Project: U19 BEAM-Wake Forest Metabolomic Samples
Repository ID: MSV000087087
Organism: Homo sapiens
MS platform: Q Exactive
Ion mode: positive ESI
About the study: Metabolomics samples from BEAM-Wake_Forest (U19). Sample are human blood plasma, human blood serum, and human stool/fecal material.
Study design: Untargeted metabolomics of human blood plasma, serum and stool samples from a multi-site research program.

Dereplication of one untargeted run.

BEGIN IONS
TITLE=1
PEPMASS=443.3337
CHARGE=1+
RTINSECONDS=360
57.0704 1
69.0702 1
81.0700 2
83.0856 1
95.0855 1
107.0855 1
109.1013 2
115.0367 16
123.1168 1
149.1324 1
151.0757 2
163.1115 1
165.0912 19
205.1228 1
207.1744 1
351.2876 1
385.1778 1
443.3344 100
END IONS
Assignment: Ion C23H48NaO6+, likely [M+Na]+ of C23H48O6; structure open. Likely class: Organooxygen compounds. This ion alone may not settle the call.
Annotated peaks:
  443.3344: precursor
  351.2876: C20H40NaO3+ (C3H8O3 lost)
  165.0912: C10H13O2+
  151.0757: C9H11O2+
  149.1324: C11H17+
  123.1168: C9H15+
  115.0367: C3H8NaO3+
  109.1013: C8H13+
  107.0855: C8H11+
  95.0855: C7H11+
  81.0700: C6H9+
  69.0702: C5H9+

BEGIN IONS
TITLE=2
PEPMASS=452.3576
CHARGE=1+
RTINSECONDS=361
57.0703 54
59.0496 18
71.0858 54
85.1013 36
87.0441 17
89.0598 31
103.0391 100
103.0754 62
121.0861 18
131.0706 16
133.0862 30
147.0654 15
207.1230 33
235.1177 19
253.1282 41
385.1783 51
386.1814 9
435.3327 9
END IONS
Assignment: Ion C23H50NO7+, likely [M+NH4]+ of C23H46O7; structure open. Likely class: Carboxylic acids and derivatives.
Chance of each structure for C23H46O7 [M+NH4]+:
  CCCCCCCCCCCCCOCCOCCOCCOCCOCC(=O)O, p=0.30
  CCCCCCCCCCCCCOC(=O)COCCOCCOCCOCCO, p=0.18
  not listed, p=0.52
Annotated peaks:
  435.3327: C23H47O7+ (NH3 lost)
  253.1282: C10H21O7+
  235.1177: C10H19O6+
  207.1230: C9H19O5+
  147.0654: C6H11O4+
  133.0862: C6H13O3+
  131.0706: C6H11O3+
  121.0861: C5H13O3+
  103.0754: C5H11O2+
  103.0391: C4H7O3+
  89.0598: C4H9O2+
  87.0441: C4H7O2+
  85.1013: C6H13+
  71.0858: C5H11+
  59.0496: C3H7O+
  57.0703: C4H9+

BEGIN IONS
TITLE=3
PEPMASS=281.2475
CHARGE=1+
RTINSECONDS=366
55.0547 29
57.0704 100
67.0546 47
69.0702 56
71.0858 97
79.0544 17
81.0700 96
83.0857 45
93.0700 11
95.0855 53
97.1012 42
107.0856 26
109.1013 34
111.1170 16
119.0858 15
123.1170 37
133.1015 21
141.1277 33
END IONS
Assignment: Composition C18H33O2+; not identified further. Likely class: Fatty Acyls.
Annotated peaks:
  141.1277: C9H17O+
  133.1015: C10H13+
  123.1170: C9H15+
  119.0858: C9H11+
  111.1170: C8H15+
  109.1013: C8H13+
  107.0856: C8H11+
  97.1012: C7H13+
  95.0855: C7H11+
  93.0700: C7H9+
  83.0857: C6H11+
  81.0700: C6H9+
  79.0544: C6H7+
  71.0858: C5H11+
  69.0702: C5H9+
  67.0546: C5H7+
  57.0704: C4H9+
  55.0547: C4H7+

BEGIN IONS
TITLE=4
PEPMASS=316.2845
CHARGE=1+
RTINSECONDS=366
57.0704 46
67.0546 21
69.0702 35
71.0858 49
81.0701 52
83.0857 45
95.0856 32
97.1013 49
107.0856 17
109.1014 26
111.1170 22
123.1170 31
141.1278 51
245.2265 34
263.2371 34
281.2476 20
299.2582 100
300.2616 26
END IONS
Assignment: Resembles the [M+NH4]+ spectrum of Neodihydroprotolichesterinic acid (CC1C(=O)OC(CCCCCCCCCC(C)(C)C)C1C(=O)O, m/z 344.2795); the precursor differs by -CO. So [M+NH4]+ of C18H34O3. Treat the relationship as a lead only.
Annotated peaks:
  299.2582: C18H35O3+ (NH3 lost)
  281.2476: C18H33O2+ (H2O + NH3 lost)
  263.2371: C18H31O+ (2 H2O + NH3 lost)
  245.2265: C18H29+ (H9NO3 lost)
  123.1170: C9H15+
  111.1170: C8H15+
  109.1014: C8H13+
  107.0856: C8H11+
  97.1013: C7H13+
  95.0856: C7H11+
  83.0857: C6H11+
  81.0701: C6H9+
  71.0858: C5H11+
  69.0702: C5H9+
  67.0546: C5H7+
  57.0704: C4H9+

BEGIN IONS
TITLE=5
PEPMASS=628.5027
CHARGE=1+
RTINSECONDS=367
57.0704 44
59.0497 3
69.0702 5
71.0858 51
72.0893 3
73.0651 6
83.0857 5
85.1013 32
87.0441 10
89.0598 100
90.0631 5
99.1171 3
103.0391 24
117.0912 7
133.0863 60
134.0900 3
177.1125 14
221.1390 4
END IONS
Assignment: Ion C32H70NO10+, likely [M+NH4]+ of C32H66O10; structure open. Likely class: Organooxygen compounds.
Chance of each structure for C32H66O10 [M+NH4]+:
  CCCCCCCCCCCCCCOCCOCCOCCOCCOCCOCCOCCOCCOCCO, p=0.50
  not listed, p=0.50
Annotated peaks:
  177.1125: C8H17O4+
  133.0863: C6H13O3+
  117.0912: C6H13O2+
  103.0391: C4H7O3+
  89.0598: C4H9O2+
  87.0441: C4H7O2+
  85.1013: C6H13+
  83.0857: C6H11+
  73.0651: C4H9O+
  71.0858: C5H11+
  69.0702: C5H9+
  57.0704: C4H9+
